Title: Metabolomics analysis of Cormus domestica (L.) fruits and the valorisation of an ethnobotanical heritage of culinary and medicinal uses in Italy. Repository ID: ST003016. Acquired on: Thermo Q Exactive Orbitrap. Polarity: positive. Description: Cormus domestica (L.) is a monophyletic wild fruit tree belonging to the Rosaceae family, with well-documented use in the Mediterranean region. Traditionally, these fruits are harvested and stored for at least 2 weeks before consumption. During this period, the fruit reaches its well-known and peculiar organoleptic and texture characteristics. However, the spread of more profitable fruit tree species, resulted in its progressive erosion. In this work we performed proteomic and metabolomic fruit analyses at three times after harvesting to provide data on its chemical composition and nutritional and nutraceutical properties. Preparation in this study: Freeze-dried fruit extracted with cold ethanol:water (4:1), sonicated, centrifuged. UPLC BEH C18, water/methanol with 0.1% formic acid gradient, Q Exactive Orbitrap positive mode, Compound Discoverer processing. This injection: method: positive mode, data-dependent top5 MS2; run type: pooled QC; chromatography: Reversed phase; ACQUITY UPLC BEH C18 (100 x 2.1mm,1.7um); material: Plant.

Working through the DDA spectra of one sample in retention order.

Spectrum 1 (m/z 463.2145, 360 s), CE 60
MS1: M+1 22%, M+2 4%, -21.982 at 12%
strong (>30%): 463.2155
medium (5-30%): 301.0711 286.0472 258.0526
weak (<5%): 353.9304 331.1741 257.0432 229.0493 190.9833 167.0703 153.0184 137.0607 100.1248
No annotation.

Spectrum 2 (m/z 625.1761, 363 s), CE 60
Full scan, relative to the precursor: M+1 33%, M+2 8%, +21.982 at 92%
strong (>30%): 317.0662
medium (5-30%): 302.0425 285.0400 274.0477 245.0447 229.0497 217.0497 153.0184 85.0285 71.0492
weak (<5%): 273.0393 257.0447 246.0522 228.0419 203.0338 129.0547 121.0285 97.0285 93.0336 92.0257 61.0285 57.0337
The ion is C28H33O16+. Likely class: Flavonoids.

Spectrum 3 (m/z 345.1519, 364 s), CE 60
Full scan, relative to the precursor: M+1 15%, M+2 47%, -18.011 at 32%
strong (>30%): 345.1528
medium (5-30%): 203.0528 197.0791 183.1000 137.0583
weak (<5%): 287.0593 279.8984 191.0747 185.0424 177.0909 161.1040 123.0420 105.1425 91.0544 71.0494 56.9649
Likely formula C14H26O8 ([M+Na]+, ion C14H26NaO8+).

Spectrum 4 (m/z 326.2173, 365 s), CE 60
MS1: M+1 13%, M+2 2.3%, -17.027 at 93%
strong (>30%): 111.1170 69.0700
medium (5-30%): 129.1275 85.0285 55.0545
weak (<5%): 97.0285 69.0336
The ion is C14H32NO7+.

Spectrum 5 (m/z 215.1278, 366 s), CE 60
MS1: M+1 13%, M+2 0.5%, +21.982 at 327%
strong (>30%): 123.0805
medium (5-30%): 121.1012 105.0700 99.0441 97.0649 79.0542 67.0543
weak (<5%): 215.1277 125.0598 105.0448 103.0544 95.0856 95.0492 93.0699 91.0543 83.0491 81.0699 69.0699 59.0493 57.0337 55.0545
Likely formula C11H18O4 ([M+H]+, ion C11H19O4+).

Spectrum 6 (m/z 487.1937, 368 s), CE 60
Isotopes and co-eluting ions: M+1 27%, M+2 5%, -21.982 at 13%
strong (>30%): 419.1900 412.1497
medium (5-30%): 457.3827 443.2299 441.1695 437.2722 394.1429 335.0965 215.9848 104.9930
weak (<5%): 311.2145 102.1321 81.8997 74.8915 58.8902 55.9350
Not annotated.

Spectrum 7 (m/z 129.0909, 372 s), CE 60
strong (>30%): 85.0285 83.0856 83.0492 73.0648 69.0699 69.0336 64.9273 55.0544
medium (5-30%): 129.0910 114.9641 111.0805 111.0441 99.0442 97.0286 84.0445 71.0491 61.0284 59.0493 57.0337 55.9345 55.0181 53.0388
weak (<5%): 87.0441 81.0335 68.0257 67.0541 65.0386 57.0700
Likely formula C7H12O2 ([M+H]+, ion C7H13O2+).

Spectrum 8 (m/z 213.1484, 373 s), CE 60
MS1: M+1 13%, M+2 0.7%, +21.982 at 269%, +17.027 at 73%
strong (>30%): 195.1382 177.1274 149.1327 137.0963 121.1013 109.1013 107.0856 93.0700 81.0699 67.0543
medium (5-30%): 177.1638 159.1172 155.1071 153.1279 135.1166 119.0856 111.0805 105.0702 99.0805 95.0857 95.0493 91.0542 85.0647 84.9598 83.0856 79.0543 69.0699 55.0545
Fragment formulas: 195.1382 C12H19O2+, 137.0963 C9H13O+, 121.1013 C9H13+, 109.1013 C8H13+, 93.0700 C7H9+, 67.0543 C5H7+. The ion is C12H21O3+.

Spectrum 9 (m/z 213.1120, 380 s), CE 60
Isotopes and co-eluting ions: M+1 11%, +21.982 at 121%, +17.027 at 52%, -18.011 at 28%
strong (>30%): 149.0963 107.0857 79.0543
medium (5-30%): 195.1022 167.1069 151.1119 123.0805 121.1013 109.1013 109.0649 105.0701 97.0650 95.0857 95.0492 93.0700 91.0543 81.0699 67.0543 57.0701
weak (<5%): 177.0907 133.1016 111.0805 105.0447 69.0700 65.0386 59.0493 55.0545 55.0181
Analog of Dihydroactinidiolide (CC1(C)CCCC2(C)OC(=O)C=C12); mass difference +31.9898, +O2. Ion C11H17O4+, neutral C11H16O4. The formula is firmer than the structure.

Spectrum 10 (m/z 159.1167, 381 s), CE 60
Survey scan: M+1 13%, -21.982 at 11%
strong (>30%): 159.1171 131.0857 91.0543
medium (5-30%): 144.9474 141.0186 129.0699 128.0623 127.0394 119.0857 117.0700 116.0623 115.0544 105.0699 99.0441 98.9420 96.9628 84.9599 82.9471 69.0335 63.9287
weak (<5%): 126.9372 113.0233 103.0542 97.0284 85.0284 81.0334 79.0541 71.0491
Best ion formula, uncertain: C12H15+.

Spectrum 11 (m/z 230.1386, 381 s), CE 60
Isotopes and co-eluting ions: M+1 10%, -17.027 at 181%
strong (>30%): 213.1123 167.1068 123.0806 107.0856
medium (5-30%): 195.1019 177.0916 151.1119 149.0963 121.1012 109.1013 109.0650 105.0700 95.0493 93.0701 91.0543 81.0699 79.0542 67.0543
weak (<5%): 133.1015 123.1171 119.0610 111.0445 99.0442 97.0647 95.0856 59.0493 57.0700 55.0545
The ion is C11H20NO4+.

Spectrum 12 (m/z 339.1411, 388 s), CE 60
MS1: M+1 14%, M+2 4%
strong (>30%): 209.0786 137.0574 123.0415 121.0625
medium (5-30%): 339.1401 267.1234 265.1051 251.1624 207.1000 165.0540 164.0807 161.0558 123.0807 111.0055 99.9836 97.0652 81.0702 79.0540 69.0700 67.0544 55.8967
Likely formula C15H24O7 ([M+Na]+, ion C15H24NaO7+).

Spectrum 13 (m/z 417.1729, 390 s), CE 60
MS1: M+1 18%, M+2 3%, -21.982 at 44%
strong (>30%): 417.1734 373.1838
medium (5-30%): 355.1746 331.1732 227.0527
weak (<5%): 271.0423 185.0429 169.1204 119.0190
Likely formula C17H30O10 ([M+Na]+, ion C17H30NaO10+).

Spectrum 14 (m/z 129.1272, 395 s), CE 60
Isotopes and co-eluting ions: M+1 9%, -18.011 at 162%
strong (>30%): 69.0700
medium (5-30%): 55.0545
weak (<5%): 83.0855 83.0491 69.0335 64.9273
Peaks explained: 69.0700 C5H9+, 55.0545 C4H7+. Likely formula C8H16O ([M+H]+, ion C8H17O+).

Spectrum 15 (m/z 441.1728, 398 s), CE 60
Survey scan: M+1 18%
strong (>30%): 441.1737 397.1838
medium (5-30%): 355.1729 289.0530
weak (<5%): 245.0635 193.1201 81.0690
Likely formula C19H30O10 ([M+Na]+, ion C19H30NaO10+).

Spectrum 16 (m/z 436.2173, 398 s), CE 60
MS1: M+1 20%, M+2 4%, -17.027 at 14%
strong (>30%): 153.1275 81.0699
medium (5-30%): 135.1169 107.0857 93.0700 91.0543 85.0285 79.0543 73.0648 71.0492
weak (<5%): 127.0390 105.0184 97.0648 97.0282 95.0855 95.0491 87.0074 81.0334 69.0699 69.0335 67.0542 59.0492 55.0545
Likely formula C19H30O10 ([M+NH4]+, ion C19H34NO10+).

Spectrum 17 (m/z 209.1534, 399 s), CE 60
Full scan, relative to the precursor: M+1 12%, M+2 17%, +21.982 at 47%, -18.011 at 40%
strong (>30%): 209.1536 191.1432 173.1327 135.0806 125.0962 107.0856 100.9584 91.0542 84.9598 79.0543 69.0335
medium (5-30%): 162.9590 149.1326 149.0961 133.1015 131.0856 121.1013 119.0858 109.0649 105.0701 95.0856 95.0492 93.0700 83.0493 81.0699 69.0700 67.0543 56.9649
Fragment formulas: 191.1432 C13H19O+, 173.1327 C13H17+, 125.0962 C8H13O+, 107.0856 C8H11+, 91.0542 C7H7+, 69.0335 C4H5O+. Likely formula C13H20O2 ([M+H]+, ion C13H21O2+).

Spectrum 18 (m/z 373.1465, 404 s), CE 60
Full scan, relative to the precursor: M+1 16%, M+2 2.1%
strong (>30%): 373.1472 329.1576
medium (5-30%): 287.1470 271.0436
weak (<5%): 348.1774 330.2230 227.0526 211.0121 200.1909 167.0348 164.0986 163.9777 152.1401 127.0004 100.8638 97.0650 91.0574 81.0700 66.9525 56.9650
Likely formula C15H26O9 ([M+Na]+, ion C15H26NaO9+).
Chance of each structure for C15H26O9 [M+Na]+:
  CCCCCCOC1OC(COC(=O)CC(=O)O)C(O)C(O)C1O (in silico) 0.20
  something else 0.80

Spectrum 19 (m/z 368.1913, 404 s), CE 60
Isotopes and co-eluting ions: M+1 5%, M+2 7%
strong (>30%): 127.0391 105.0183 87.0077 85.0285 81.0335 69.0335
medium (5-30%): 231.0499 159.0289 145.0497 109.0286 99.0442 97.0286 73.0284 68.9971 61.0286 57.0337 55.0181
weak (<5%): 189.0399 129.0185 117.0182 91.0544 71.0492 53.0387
Likely formula C15H26O9 ([M+NH4]+, ion C15H30NO9+). Likely class: Fatty Acyls.
Chance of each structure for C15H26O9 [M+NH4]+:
  CCCCCCOC1OC(COC(=O)CC(=O)O)C(O)C(O)C1O (in silico) 0.18
  something else 0.82

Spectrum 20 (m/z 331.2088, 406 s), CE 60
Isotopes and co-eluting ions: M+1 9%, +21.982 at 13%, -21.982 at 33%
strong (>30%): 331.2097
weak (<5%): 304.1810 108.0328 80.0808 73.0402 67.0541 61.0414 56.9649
Not annotated.

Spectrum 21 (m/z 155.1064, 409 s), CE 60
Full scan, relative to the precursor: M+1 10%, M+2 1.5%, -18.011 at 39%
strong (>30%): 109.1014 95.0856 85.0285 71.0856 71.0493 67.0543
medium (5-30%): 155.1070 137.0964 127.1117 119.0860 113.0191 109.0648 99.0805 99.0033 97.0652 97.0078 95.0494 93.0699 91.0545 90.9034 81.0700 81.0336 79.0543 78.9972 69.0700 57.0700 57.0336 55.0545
Fragments: 109.1014 C8H13+, 95.0856 C7H11+, 71.0856 C5H11+, 67.0543 C5H7+. The ion is C9H15O2+.
Chance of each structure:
  5-pentyl-3H-furan-2-one, CCCCCC1=CCC(=O)O1 as [M+H]+ 0.09
  4-oxononanoic acid, CCCCCC(=O)CCC(=O)O as [M+H-H2O]+ 0.06
  something else 0.85

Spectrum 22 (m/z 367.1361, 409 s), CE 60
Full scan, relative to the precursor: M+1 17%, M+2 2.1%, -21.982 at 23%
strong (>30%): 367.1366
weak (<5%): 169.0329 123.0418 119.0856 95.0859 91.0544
Peaks explained: 123.0418 C5H8NaO2+, 95.0859 C7H11+, 91.0544 C7H7+. The ion is C16H24NaO8+.
Chance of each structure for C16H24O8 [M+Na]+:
  CC(CCc1ccc(O)c(O)c1)OC1OC(CO)C(O)C(O)C1O 0.05
  CC(CCc1ccc(O)cc1O)OC1OC(CO)C(O)C(O)C1O 0.04
  CC(=O)OCC(OC(C)=O)C(C)(C(=O)O)C(C=C(C)C)OC(C)=O (in silico) 0.03
  something else 0.88
